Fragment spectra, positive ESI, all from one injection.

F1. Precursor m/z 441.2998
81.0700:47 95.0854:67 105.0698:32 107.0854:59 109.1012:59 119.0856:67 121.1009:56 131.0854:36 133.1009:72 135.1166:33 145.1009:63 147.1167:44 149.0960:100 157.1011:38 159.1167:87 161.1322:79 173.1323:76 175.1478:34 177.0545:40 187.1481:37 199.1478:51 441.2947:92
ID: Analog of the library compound (COC(=O)C1(C)CCC2(C)CCC3(C)C(=C2C1)CC(=O)C1C2(C)CCC(=O)C(C)(C)C2CCC13C); mass difference -42.0470, -C3H6. Formula C28H40O4, [M+H]+. The link is tentative. Observed at 4.6 min.
Peaks:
  81.0700 = C6H9+
  95.0854 = C7H11+
  105.0698 = C8H9+
  107.0854 = C8H11+
  109.1012 = C8H13+
  119.0856 = C9H11+
  121.1009 = C9H13+
  131.0854 = C10H11+
  133.1009 = C10H13+
  135.1166 = C10H15+
  145.1009 = C11H13+
  147.1167 = C11H15+
  149.0960 = C10H13O+
  157.1011 = C12H13+
  159.1167 = C12H15+
  161.1322 = C12H17+
  173.1323 = C13H17+
  175.1478 = C13H19+
  187.1481 = C14H19+
  199.1478 = C15H19+
  441.2947 = precursor

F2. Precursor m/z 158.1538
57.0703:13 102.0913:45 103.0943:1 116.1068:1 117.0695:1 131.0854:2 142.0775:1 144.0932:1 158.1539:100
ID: C9H20NO+; most likely C9H19NO as [M+H]+. No structure assigned. Confidence 0.98. Observed at 4.6 min.
Peaks:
  57.0703 = C4H9+
  102.0913 = C5H12NO+ loss of C4H8
  158.1539 = precursor

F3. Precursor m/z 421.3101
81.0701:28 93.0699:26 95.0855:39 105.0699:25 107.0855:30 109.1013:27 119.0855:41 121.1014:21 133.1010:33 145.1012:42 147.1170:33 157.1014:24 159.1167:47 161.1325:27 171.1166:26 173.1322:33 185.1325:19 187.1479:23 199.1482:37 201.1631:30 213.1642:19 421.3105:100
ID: Composition C29H41O2+; not identified further. Confidence 1.00. Observed at 4.7 min.
Peaks:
  81.0701 = C6H9+
  93.0699 = C7H9+
  95.0855 = C7H11+
  105.0699 = C8H9+
  107.0855 = C8H11+
  109.1013 = C8H13+
  119.0855 = C9H11+
  121.1014 = C9H13+
  133.1010 = C10H13+
  145.1012 = C11H13+
  147.1170 = C11H15+
  157.1014 = C12H13+
  159.1167 = C12H15+
  161.1325 = C12H17+
  171.1166 = C13H15+
  173.1322 = C13H17+
  185.1325 = C14H17+
  187.1479 = C14H19+
  199.1482 = C15H19+
  201.1631 = C15H21+
  213.1642 = C16H21+
  421.3105 = precursor

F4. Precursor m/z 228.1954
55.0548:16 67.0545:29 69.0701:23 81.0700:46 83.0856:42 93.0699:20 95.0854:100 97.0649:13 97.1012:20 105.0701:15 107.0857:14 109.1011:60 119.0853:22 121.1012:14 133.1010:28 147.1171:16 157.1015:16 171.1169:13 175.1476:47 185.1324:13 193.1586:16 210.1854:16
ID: Composition C13H26NO2+; not identified further. Likely class: Fatty Acyls. Confidence 1.00. Observed at 4.7 min.
Peaks:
  55.0548 = C4H7+
  67.0545 = C5H7+
  69.0701 = C5H9+
  81.0700 = C6H9+
  83.0856 = C6H11+
  93.0699 = C7H9+
  95.0854 = C7H11+
  97.0649 = C6H9O+
  97.1012 = C7H13+
  105.0701 = C8H9+
  107.0857 = C8H11+
  109.1011 = C8H13+
  119.0853 = C9H11+
  121.1012 = C9H13+
  133.1010 = C10H13+ loss of C3H13NO2
  147.1171 = C11H15+ loss of C2H11NO2
  175.1476 = C13H19+ loss of 2 H2O + NH3
  193.1586 = C13H21O+ loss of H2O + NH3
  210.1854 = C13H24NO+ loss of H2O

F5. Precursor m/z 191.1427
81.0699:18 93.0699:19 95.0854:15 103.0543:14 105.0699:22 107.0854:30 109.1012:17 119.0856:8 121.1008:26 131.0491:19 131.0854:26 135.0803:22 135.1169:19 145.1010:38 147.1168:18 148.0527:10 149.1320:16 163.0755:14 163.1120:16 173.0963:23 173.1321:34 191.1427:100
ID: Composition C13H19O+; not identified further. Confidence 1.00. Observed at 4.6 min.
Peaks:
  81.0699 = C6H9+
  93.0699 = C7H9+ loss of C6H10O
  95.0854 = C7H11+ loss of C6H8O
  103.0543 = C8H7+ loss of C5H12O
  105.0699 = C8H9+ loss of C5H10O
  107.0854 = C8H11+ loss of C5H8O
  109.1012 = C8H13+ loss of C5H6O
  119.0856 = C9H11+ loss of C4H8O
  121.1008 = C9H13+ loss of C4H6O
  131.0854 = C10H11+ loss of C3H8O
  135.0803 = C9H11O+ loss of C4H8
  135.1169 = C10H15+ loss of C3H4O
  145.1010 = C11H13+ loss of C2H6O
  147.1168 = C11H15+ loss of C2H4O
  149.1320 = C11H17+ loss of C2H2O
  163.1120 = C11H15O+ loss of C2H4
  173.1321 = C13H17+ loss of H2O
  191.1427 = precursor

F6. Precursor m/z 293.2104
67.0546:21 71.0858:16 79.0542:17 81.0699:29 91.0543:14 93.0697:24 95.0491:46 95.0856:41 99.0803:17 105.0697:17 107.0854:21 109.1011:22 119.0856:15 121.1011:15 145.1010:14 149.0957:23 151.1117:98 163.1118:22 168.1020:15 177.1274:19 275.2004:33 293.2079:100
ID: Not annotated. Observed at 4.7 min.

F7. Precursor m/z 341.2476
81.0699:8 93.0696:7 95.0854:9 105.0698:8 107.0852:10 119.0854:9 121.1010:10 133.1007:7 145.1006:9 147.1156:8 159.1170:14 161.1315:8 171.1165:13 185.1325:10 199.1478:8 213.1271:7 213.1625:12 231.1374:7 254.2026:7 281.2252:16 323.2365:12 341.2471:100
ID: Composition C23H33O2+; not identified further. Likely class: Steroids and steroid derivatives. Confidence 1.00. Observed at 4.6 min.
Peaks:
  81.0699 = C6H9+
  93.0696 = C7H9+
  95.0854 = C7H11+
  105.0698 = C8H9+
  107.0852 = C8H11+
  119.0854 = C9H11+
  121.1010 = C9H13+
  133.1007 = C10H13+
  145.1006 = C11H13+
  159.1170 = C12H15+
  161.1315 = C12H17+
  171.1165 = C13H15+
  185.1325 = C14H17+
  199.1478 = C15H19+
  213.1271 = C15H17O+
  231.1374 = C15H19O2+
  254.2026 = C19H26+•
  281.2252 = C21H29+ loss of C2H4O2
  323.2365 = C23H31O+ loss of H2O
  341.2471 = precursor

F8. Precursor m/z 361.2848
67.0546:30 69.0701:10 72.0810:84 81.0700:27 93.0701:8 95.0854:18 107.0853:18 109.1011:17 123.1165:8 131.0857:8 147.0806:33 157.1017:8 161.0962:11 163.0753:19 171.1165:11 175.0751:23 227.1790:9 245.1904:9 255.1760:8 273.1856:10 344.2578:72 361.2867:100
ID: Composition C22H37N2O2+; not identified further. Confidence 0.99. Observed at 4.6 min.
Peaks:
  67.0546 = C5H7+
  69.0701 = C5H9+
  72.0810 = C4H10N+
  81.0700 = C6H9+
  93.0701 = C7H9+
  95.0854 = C7H11+
  107.0853 = C8H11+
  109.1011 = C8H13+
  123.1165 = C9H15+
  131.0857 = C10H11+
  147.0806 = C10H11O+
  157.1017 = C12H13+
  161.0962 = C11H13O+
  163.0753 = C10H11O2+
  171.1165 = C13H15+
  175.0751 = C11H11O2+
  227.1790 = C17H23+
  245.1904 = C17H25O+
  273.1856 = C18H25O2+ loss of C4H12N2
  344.2578 = C22H34NO2+ loss of NH3
  361.2867 = precursor

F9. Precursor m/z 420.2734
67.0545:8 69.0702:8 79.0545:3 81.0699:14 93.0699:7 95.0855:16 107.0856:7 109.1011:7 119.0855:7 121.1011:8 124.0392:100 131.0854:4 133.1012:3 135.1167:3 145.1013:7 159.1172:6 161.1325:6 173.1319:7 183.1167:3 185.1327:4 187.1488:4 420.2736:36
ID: Level 4: C24H38NO5+. Observed at 4.6 min.
Peaks:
  67.0545 = C5H7+
  69.0702 = C5H9+
  81.0699 = C6H9+
  93.0699 = C7H9+
  95.0855 = C7H11+
  107.0856 = C8H11+
  109.1011 = C8H13+
  119.0855 = C9H11+
  121.1011 = C9H13+
  145.1013 = C11H13+
  159.1172 = C12H15+
  161.1325 = C12H17+
  173.1319 = C13H17+
  420.2736 = precursor

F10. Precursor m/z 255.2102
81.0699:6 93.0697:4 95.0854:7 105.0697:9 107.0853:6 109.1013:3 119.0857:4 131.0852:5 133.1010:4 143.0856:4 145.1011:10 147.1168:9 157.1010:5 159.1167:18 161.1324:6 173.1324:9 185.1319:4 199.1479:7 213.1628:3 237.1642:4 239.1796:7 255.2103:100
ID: Composition C19H27+; not identified further. Confidence 0.96. Observed at 4.5 min.
Peaks:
  81.0699 = C6H9+
  93.0697 = C7H9+
  95.0854 = C7H11+
  105.0697 = C8H9+
  107.0853 = C8H11+
  109.1013 = C8H13+
  119.0857 = C9H11+
  131.0852 = C10H11+
  133.1010 = C10H13+
  143.0856 = C11H11+
  145.1011 = C11H13+
  147.1168 = C11H15+
  157.1010 = C12H13+ loss of C7H14
  159.1167 = C12H15+ loss of C7H12
  161.1324 = C12H17+ loss of C7H10
  173.1324 = C13H17+ loss of C6H10
  185.1319 = C14H17+ loss of C5H10
  199.1479 = C15H19+ loss of C4H8
  213.1628 = C16H21+ loss of C3H6
  239.1796 = C18H23+ loss of CH4
  255.2103 = precursor
Structure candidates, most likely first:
  0.17 Androsterone, CC12CCC3C(CCC4CC(O)CCC43C)C1CCC2=O as [M+H-2H2O]+
  0.16 CC12CCCC1C1=CC=C3C=CCCC3(C)C1CC2 as [M+H]+
  0.67 not listed

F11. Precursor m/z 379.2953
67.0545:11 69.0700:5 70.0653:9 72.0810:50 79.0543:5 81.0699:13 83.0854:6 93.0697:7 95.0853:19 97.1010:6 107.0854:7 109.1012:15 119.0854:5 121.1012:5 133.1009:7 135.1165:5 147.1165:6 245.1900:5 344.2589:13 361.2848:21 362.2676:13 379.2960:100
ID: C22H39N2O3+; most likely C22H38N2O3 as [M+H]+. No structure assigned. Confidence 0.80. Observed at 4.5 min.
Peaks:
  67.0545 = C5H7+
  69.0700 = C5H9+
  70.0653 = C4H8N+
  72.0810 = C4H10N+
  79.0543 = C6H7+
  81.0699 = C6H9+
  83.0854 = C6H11+
  93.0697 = C7H9+
  95.0853 = C7H11+
  97.1010 = C7H13+
  107.0854 = C8H11+
  109.1012 = C8H13+
  119.0854 = C9H11+
  121.1012 = C9H13+
  133.1009 = C10H13+
  135.1165 = C10H15+
  147.1165 = C11H15+
  245.1900 = C17H25O+
  344.2589 = C22H34NO2+ loss of H2O + NH3
  361.2848 = C22H37N2O2+ loss of H2O
  362.2676 = C22H36NO3+ loss of NH3
  379.2960 = precursor

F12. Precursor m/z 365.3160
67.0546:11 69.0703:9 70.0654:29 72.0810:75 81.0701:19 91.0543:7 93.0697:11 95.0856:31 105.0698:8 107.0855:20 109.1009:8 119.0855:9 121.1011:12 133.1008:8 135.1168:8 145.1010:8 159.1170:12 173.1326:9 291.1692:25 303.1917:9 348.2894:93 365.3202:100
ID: No confident match or formula. Observed at 4.7 min.

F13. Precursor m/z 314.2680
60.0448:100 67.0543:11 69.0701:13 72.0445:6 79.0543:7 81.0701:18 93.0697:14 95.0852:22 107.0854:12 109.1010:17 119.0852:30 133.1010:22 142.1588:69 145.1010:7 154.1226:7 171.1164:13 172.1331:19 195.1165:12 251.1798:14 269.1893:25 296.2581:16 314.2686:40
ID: Composition C18H36NO3+; not identified further. Confidence 0.98. Observed at 4.6 min.
Peaks:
  60.0448 = C2H6NO+
  67.0543 = C5H7+
  69.0701 = C5H9+
  72.0445 = C3H6NO+
  79.0543 = C6H7+
  81.0701 = C6H9+
  93.0697 = C7H9+
  95.0852 = C7H11+
  107.0854 = C8H11+
  109.1010 = C8H13+
  119.0852 = C9H11+
  133.1010 = C10H13+
  142.1588 = C9H20N+
  145.1010 = C11H13+
  154.1226 = C9H16NO+
  171.1164 = C13H15+
  172.1331 = C9H18NO2+
  296.2581 = C18H34NO2+ loss of H2O
  314.2686 = precursor

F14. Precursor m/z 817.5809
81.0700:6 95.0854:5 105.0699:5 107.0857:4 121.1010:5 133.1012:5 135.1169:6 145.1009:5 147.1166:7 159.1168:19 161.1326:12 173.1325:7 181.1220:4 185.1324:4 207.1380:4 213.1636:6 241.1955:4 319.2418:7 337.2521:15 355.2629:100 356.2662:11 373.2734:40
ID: Composition C48H81O10+; not identified further. Likely class: Steroids and steroid derivatives. Confidence 1.00. Observed at 4.5 min.
Peaks:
  81.0700 = C6H9+
  95.0854 = C7H11+
  105.0699 = C8H9+
  107.0857 = C8H11+
  121.1010 = C9H13+
  133.1012 = C10H13+
  135.1169 = C10H15+
  145.1009 = C11H13+
  147.1166 = C11H15+
  159.1168 = C12H15+
  161.1326 = C12H17+
  173.1325 = C13H17+
  181.1220 = C11H17O2+
  185.1324 = C14H17+
  207.1380 = C13H19O2+
  213.1636 = C16H21+
  241.1955 = C18H25+
  319.2418 = C24H31+
  337.2521 = C24H33O+
  355.2629 = C24H35O2+
  373.2734 = C24H37O3+
Structure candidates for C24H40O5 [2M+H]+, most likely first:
  0.30 Muricholic acid, CC(CCC(=O)O)C1CCC2C3C(O)C(O)C4CC(O)CCC4(C)C3CCC12C
  0.70 not listed

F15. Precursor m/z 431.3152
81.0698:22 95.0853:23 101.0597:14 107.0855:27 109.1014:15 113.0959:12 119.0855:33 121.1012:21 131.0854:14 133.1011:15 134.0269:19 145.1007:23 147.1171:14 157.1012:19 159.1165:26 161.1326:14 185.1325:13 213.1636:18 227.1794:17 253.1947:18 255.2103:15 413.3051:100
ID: Composition C27H43O4+; not identified further. Likely class: Steroids and steroid derivatives. Confidence 1.00. Observed at 4.6 min.
Peaks:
  81.0698 = C6H9+
  95.0853 = C7H11+
  101.0597 = C5H9O2+
  107.0855 = C8H11+
  109.1014 = C8H13+
  113.0959 = C7H13O+
  119.0855 = C9H11+
  121.1012 = C9H13+
  131.0854 = C10H11+
  133.1011 = C10H13+
  145.1007 = C11H13+
  147.1171 = C11H15+
  157.1012 = C12H13+
  159.1165 = C12H15+
  161.1326 = C12H17+
  185.1325 = C14H17+
  213.1636 = C16H21+
  227.1794 = C17H23+
  253.1947 = C19H25+
  255.2103 = C19H27+
  413.3051 = C27H41O3+ loss of H2O

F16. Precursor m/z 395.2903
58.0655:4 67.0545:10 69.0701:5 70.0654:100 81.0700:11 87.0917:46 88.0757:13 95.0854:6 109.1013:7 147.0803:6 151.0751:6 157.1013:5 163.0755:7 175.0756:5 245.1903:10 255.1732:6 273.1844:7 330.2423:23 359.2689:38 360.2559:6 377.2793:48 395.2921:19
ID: C22H39N2O4+; most likely C22H38N2O4 as [M+H]+. No structure assigned. Confidence 0.84. Observed at 4.5 min.
Peaks:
  58.0655 = C3H8N+
  67.0545 = C5H7+
  69.0701 = C5H9+
  70.0654 = C4H8N+
  81.0700 = C6H9+
  87.0917 = C4H11N2+
  88.0757 = C4H10NO+
  95.0854 = C7H11+
  109.1013 = C8H13+
  147.0803 = C10H11O+
  151.0751 = C9H11O2+
  157.1013 = C12H13+
  163.0755 = C10H11O2+
  175.0756 = C11H11O2+
  245.1903 = C17H25O+
  330.2423 = C21H32NO2+ loss of CH7NO2
  359.2689 = C22H35N2O2+ loss of 2 H2O
  377.2793 = C22H37N2O3+ loss of H2O
  395.2921 = precursor

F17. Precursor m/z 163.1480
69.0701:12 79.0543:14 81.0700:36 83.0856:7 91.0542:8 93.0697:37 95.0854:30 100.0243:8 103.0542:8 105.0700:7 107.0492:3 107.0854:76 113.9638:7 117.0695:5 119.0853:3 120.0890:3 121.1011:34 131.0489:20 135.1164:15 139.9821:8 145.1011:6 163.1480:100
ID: Composition C12H19+; not identified further. Confidence 1.00. Observed at 4.7 min.
Peaks:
  69.0701 = C5H9+ loss of C7H10
  79.0543 = C6H7+ loss of C6H12
  81.0700 = C6H9+ loss of C6H10
  83.0856 = C6H11+ loss of C6H8
  91.0542 = C7H7+ loss of C5H12
  93.0697 = C7H9+ loss of C5H10
  95.0854 = C7H11+ loss of C5H8
  105.0700 = C8H9+ loss of C4H10
  107.0854 = C8H11+ loss of C4H8
  119.0853 = C9H11+ loss of C3H8
  121.1011 = C9H13+ loss of C3H6
  135.1164 = C10H15+ loss of C2H4
  163.1480 = precursor

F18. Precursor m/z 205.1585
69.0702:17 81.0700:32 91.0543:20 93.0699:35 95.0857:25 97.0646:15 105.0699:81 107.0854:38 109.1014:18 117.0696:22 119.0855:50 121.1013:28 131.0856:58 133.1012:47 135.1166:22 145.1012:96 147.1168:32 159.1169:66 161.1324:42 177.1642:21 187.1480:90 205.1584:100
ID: Composition C14H21O+; not identified further. Confidence 1.00. Observed at 4.7 min.
Peaks:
  69.0702 = C5H9+
  81.0700 = C6H9+
  91.0543 = C7H7+
  93.0699 = C7H9+
  95.0857 = C7H11+
  97.0646 = C6H9O+
  105.0699 = C8H9+
  107.0854 = C8H11+ loss of C6H10O
  109.1014 = C8H13+ loss of C6H8O
  117.0696 = C9H9+ loss of C5H12O
  119.0855 = C9H11+ loss of C5H10O
  121.1013 = C9H13+ loss of C5H8O
  131.0856 = C10H11+ loss of C4H10O
  133.1012 = C10H13+ loss of C4H8O
  135.1166 = C10H15+ loss of C4H6O
  145.1012 = C11H13+ loss of C3H8O
  147.1168 = C11H15+ loss of C3H6O
  159.1169 = C12H15+ loss of C2H6O
  161.1324 = C12H17+ loss of C2H4O
  177.1642 = C13H21+ loss of CO
  187.1480 = C14H19+ loss of H2O
  205.1584 = precursor

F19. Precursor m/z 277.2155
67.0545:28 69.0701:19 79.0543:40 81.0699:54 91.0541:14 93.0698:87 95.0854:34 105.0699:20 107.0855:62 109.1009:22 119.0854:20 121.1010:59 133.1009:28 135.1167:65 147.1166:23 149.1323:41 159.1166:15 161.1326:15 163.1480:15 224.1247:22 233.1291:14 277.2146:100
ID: [M+H-H2O]+ of FA 18:3;O, C18H30O3; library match, given at the level the spectrum supports. Compound class: fatty acid. Observed at 4.5 min.
Peaks:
  67.0545 = C5H7+
  69.0701 = C5H9+
  79.0543 = C6H7+
  81.0699 = C6H9+
  91.0541 = C7H7+
  93.0698 = C7H9+
  95.0854 = C7H11+
  105.0699 = C8H9+
  107.0855 = C8H11+
  109.1009 = C8H13+
  119.0854 = C9H11+
  121.1010 = C9H13+
  133.1009 = C10H13+
  135.1167 = C10H15+
  147.1166 = C11H15+
  149.1323 = C11H17+
  159.1166 = C12H15+
  161.1326 = C12H17+
  163.1480 = C12H19+
  277.2146 = precursor

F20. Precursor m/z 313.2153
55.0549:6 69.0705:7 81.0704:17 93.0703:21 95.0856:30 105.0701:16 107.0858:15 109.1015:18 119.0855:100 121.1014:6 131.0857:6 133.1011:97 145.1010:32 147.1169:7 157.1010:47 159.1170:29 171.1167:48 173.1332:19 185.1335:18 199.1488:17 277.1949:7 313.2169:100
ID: Best ion formula, uncertain: C21H29O2+. Confidence 0.81. Observed at 4.7 min.
Peaks:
  55.0549 = C4H7+
  69.0705 = C5H9+
  81.0704 = C6H9+
  93.0703 = C7H9+
  95.0856 = C7H11+
  105.0701 = C8H9+
  107.0858 = C8H11+
  109.1015 = C8H13+
  119.0855 = C9H11+
  121.1014 = C9H13+
  131.0857 = C10H11+
  133.1011 = C10H13+
  145.1010 = C11H13+
  147.1169 = C11H15+
  157.1010 = C12H13+
  159.1170 = C12H15+
  171.1167 = C13H15+
  173.1332 = C13H17+
  199.1488 = C15H19+
  277.1949 = C21H25+ loss of 2 H2O
  313.2169 = precursor

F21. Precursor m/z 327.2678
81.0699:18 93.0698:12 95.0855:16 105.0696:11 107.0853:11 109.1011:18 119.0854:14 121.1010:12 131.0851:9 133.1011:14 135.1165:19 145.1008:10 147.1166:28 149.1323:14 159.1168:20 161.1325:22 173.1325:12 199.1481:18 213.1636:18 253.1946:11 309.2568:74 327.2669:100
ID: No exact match. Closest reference: Lithocholic acid, CC(CCC(=O)O)C1CCC2C3CCC4CC(O)CCC4(C)C3CCC12C ([M+H-2H2O]+ 341.2839), shifted by -14.0157 (-CH2). That gives C23H35O+. Treat the relationship as a lead only. Observed at 4.5 min.
Peaks:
  81.0699 = C6H9+
  93.0698 = C7H9+
  95.0855 = C7H11+
  105.0696 = C8H9+
  107.0853 = C8H11+
  109.1011 = C8H13+
  119.0854 = C9H11+
  121.1010 = C9H13+
  131.0851 = C10H11+
  133.1011 = C10H13+
  135.1165 = C10H15+
  145.1008 = C11H13+
  147.1166 = C11H15+
  149.1323 = C11H17+
  159.1168 = C12H15+
  161.1325 = C12H17+
  173.1325 = C13H17+
  199.1481 = C15H19+
  213.1636 = C16H21+
  253.1946 = C19H25+ loss of C4H10O
  309.2568 = C23H33+ loss of H2O
  327.2669 = precursor

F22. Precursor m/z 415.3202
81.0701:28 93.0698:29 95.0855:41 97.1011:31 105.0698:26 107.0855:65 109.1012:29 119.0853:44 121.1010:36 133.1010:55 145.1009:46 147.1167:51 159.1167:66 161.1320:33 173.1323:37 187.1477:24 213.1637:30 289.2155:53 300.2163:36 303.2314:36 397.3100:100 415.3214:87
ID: Composition C27H43O3+; not identified further. Likely class: Steroids and steroid derivatives. Confidence 1.00. Observed at 4.7 min.
Peaks:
  81.0701 = C6H9+
  93.0698 = C7H9+
  95.0855 = C7H11+
  97.1011 = C7H13+
  105.0698 = C8H9+
  107.0855 = C8H11+
  109.1012 = C8H13+
  119.0853 = C9H11+
  121.1010 = C9H13+
  133.1010 = C10H13+
  145.1009 = C11H13+
  147.1167 = C11H15+
  159.1167 = C12H15+
  161.1320 = C12H17+
  173.1323 = C13H17+
  187.1477 = C14H19+
  213.1637 = C16H21+
  289.2155 = C19H29O2+
  303.2314 = C20H31O2+
  397.3100 = C27H41O2+ loss of H2O
  415.3214 = precursor

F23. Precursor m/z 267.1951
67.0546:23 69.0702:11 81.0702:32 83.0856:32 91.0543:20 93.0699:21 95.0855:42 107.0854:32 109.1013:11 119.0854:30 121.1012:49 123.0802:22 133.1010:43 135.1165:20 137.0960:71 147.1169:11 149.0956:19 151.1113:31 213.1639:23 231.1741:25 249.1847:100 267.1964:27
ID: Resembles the [M+H-2H2O]+ spectrum of FA 18:2;O3 (m/z 293.2111); the precursor differs by -C2H2. That gives C16H27O3+. Treat the relationship as a lead only. Observed at 4.5 min.
Peaks:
  67.0546 = C5H7+
  69.0702 = C5H9+
  81.0702 = C6H9+
  83.0856 = C6H11+
  91.0543 = C7H7+
  93.0699 = C7H9+
  95.0855 = C7H11+
  107.0854 = C8H11+
  109.1013 = C8H13+
  119.0854 = C9H11+
  121.1012 = C9H13+
  123.0802 = C8H11O+
  133.1010 = C10H13+
  135.1165 = C10H15+
  137.0960 = C9H13O+
  147.1169 = C11H15+
  149.0956 = C10H13O+
  151.1113 = C10H15O+
  213.1639 = C16H21+ loss of 3 H2O
  231.1741 = C16H23O+ loss of 2 H2O
  249.1847 = C16H25O2+ loss of H2O
  267.1964 = precursor

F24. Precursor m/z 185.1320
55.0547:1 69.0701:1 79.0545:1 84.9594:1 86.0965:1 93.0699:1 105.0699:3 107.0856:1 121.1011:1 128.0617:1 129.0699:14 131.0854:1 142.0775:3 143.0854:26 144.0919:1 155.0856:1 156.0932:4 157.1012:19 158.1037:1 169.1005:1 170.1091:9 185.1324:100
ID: Composition C14H17+; not identified further. Confidence 1.00. Observed at 4.5 min.
Peaks:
  55.0547 = C4H7+
  69.0701 = C5H9+
  93.0699 = C7H9+ loss of C7H8
  105.0699 = C8H9+ loss of C6H8
  121.1011 = C9H13+ loss of C5H4
  129.0699 = C10H9+ loss of C4H8
  131.0854 = C10H11+ loss of C4H6
  142.0775 = C11H10+•
  143.0854 = C11H11+ loss of C3H6
  156.0932 = C12H12+•
  157.1012 = C12H13+ loss of C2H4
  169.1005 = C13H13+ loss of CH4
  170.1091 = C13H14+•
  185.1324 = precursor

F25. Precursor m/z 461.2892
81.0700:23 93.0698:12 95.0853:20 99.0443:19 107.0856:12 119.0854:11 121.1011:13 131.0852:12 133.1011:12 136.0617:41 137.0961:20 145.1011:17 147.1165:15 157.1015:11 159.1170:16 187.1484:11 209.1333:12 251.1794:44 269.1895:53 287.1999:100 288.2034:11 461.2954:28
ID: Composition C27H41O6+; not identified further. Likely class: Steroids and steroid derivatives. Confidence 0.97. Observed at 4.5 min.
Peaks:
  81.0700 = C6H9+
  93.0698 = C7H9+
  95.0853 = C7H11+
  99.0443 = C5H7O2+
  107.0856 = C8H11+
  119.0854 = C9H11+
  121.1011 = C9H13+
  131.0852 = C10H11+
  133.1011 = C10H13+
  137.0961 = C9H13O+
  145.1011 = C11H13+
  147.1165 = C11H15+
  157.1015 = C12H13+
  159.1170 = C12H15+
  187.1484 = C14H19+
  209.1333 = C16H17+
  251.1794 = C19H23+
  269.1895 = C19H25O+
  287.1999 = C19H27O2+

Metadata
Species: Mus musculus
MS platform: Q Exactive
Material: stool
Method: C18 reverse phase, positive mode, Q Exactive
Strain: C57BL/6N
Extract: methanol-water (1:1)
Time: pre sleep deprivation
Latitude and longitude as deposited: 42.06 N, 87.67 W
Sleep: ad libitum
Treatment: BBS (control)
Title: ONR Primary - Stool
Keywords: sleep, GNPS, ONR, Stool, Metabolomics
